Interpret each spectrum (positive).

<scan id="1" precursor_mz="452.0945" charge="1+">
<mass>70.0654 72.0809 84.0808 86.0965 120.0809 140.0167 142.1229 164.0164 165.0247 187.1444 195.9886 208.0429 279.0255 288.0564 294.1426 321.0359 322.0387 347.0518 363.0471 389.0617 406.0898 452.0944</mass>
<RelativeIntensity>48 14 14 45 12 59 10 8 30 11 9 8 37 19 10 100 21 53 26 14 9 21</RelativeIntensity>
<ion>"C4H8N+" "C4H10N+" "C5H10N+" "C5H12N+" "C8H10N+" "C6H6NOS+" "C8H16NO+" "C8H6NOS+" "C8H7NOS+•" "" "" "C10H10NO2S+" "C12H11N2O2S2+" "" "" "C14H13N2O3S2+" "" "C16H15N2O3S2+" "C16H15N2O4S2+ (loss of C3H7NO2)" "C18H17N2O4S2+ (loss of CH5NO2)" "C18H20N3O4S2+ (loss of CH2O2)" "C19H22N3O6S2+ (precursor)"</ion>
</scan>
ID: Best formula C19H21N3O6S2 as [M+H]+; not identified further. Elutes at 145 s.

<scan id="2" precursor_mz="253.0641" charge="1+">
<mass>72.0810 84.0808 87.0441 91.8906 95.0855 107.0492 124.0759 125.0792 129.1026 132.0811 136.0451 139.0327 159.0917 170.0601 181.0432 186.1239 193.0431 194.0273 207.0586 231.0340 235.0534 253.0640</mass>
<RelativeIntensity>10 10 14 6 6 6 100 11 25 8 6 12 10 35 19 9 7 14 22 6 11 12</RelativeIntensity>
<ion>"" "C5H10N+" "C4H7O2+" "" "C7H11+" "C7H7O+" "C7H10NO+" "" "" "C9H10N+" "" "C6H7N2S+" "C10H11N2+ (loss of CH2O3S)" "C11H8NO+ (loss of H5NO2S)" "C8H9N2OS+ (loss of C3H4O2)" "" "C9H9N2OS+ (loss of C2H4O2)" "C9H8NO2S+ (loss of C2H5NO)" "C10H11N2OS+ (loss of CH2O2)" "" "C11H11N2O2S+ (loss of H2O)" "C11H13N2O3S+ (precursor)"</ion>
</scan>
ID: Ion C11H13N2O3S+, likely [M+H]+ of C11H12N2O3S; structure open. Confidence 0.81. Elutes at 147 s.

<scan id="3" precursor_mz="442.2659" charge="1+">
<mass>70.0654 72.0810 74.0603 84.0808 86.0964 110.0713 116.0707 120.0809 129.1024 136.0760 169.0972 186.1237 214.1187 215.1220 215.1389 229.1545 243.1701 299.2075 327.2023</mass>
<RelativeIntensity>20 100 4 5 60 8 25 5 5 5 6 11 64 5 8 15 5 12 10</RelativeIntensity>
<ion>"C4H8N+" "C4H10N+" "C3H8NO+" "C5H10N+" "C5H12N+" "C5H8N3+" "C5H10NO2+" "C8H10N+" "C6H13N2O+" "C8H10NO+" "C8H13N2O2+" "C8H16N3O2+" "C9H16N3O3+" "" "C10H19N2O3+" "C11H21N2O3+" "C12H23N2O3+" "C14H27N4O3+" "C15H27N4O4+"</ion>
</scan>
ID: Ion C20H36N5O6+, likely [M+H]+ of C20H35N5O6; structure open. Confidence 0.99. Elutes at 154 s.

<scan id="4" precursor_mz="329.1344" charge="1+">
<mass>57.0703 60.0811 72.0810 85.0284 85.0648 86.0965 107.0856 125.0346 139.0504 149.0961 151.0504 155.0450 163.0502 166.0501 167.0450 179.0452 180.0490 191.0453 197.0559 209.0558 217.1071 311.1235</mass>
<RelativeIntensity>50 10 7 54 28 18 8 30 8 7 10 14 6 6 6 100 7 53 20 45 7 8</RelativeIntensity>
<ion>"C4H9+" "C3H10N+" "C4H10N+" "C4H5O2+" "C5H9O+" "C5H12N+" "C8H11+" "C5H5N2O2+" "C6H7N2O2+" "C10H13O+" "C7H7N2O2+" "C6H7N2O3+" "C8H7N2O2+" "C8H8NO3+" "C7H7N2O3+" "C8H7N2O3+" "" "" "C8H9N2O4+" "C9H9N2O4+" "C10H17O5+" "C14H19N2O6+ (loss of H2O)"</ion>
</scan>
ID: Ion C14H21N2O7+, likely [M+H]+ of C14H20N2O7; structure open. Confidence 0.95. Elutes at 160 s.

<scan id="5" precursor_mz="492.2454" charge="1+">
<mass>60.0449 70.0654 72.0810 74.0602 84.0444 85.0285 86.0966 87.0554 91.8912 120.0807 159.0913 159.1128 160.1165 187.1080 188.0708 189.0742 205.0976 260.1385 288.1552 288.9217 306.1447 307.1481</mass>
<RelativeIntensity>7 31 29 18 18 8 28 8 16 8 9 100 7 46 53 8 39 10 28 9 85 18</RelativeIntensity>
<ion>"C2H6NO+" "C4H8N+" "C4H10N+" "C3H8NO+" "C4H6NO+" "C4H5O2+" "C5H12N+" "C3H7N2O+" "" "C8H10N+" "C10H11N2+" "C7H15N2O2+" "" "C8H15N2O3+" "C11H10NO2+" "" "C11H13N2O2+" "" "C12H22N3O5+" "" "C15H20N3O4+" ""</ion>
</scan>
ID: Ion C23H34N5O7+, likely [M+H]+ of C23H33N5O7; structure open. Confidence 0.97. Elutes at 160 s.
Ranked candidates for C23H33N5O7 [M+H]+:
CC(C)C(NC(=O)C(N)CO)C(=O)NC(C(=O)NC(Cc1c[nH]c2ccccc12)C(=O)O)C(C)O (in silico) 21%
none of these 79%

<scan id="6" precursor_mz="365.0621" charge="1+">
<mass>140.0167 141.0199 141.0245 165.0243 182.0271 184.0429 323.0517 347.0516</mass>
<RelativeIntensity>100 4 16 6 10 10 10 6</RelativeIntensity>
<ion>"C6H6NOS+" "" "C6H7NOS+•" "" "C8H8NO2S+" "C8H10NO2S+" "C14H15N2O3S2+ (loss of C2H2O)" "C16H15N2O3S2+ (loss of H2O)"</ion>
</scan>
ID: Ion C16H17N2O4S2+, likely [M+H]+ of C16H16N2O4S2; structure open. Likely class: Benzene and substituted derivatives. Confidence 0.95. Elutes at 186 s.
Ranked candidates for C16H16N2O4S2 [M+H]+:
CC(=O)Nc1ccc(O)c(SSc2cc(NC(C)=O)ccc2O)c1 30%
CC(=O)Nc1ccc(SSc2ccc(NC(C)=O)c(O)c2)cc1O (in silico) 7%
none of these 63%

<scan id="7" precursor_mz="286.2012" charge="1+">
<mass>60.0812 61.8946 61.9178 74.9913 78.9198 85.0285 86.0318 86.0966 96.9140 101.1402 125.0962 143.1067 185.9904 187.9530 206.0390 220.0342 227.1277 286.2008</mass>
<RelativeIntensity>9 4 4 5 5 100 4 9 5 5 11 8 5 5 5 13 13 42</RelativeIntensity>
<ion>"C3H10N+" "" "" "" "" "C4H5O2+" "" "C5H12N+" "" "" "C8H13O+" "C8H15O2+" "" "" "" "" "C12H19O4+ (loss of C3H9N)" "C15H28NO4+ (precursor)"</ion>
</scan>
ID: acylcarnitine; CAR 8:1; C15H27NO4; [M+H]+. Elutes at 188 s.

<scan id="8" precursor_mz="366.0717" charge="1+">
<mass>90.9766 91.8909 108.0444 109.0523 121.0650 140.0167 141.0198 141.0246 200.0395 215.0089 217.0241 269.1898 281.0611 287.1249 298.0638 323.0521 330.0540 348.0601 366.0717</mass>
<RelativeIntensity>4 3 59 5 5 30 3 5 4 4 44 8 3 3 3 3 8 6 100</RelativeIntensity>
<ion>"" "" "C6H6NO+" "" "C8H9O+" "" "" "" "" "C8H5F2N2OS+" "" "" "" "" "C15H12N3O2S+ (loss of CH2F2O)" "" "" "" "C16H14F2N3O3S+ (precursor)"</ion>
</scan>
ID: Tentative composition C16H14F2N3O3S+. This ion alone may not settle the call. Confidence 0.57. Elutes at 197 s.

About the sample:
Sample origin: Homo sapiens
Instrument: Q Exactive
Study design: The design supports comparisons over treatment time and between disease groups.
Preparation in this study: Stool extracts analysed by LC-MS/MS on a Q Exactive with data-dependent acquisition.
Time: week 0
Clinical group: Crohn's disease
Material: feces
Data set: Untargeted Metabolomics Samples UCSD
Tags: untargeted metabolomics, LCMS
MassIVE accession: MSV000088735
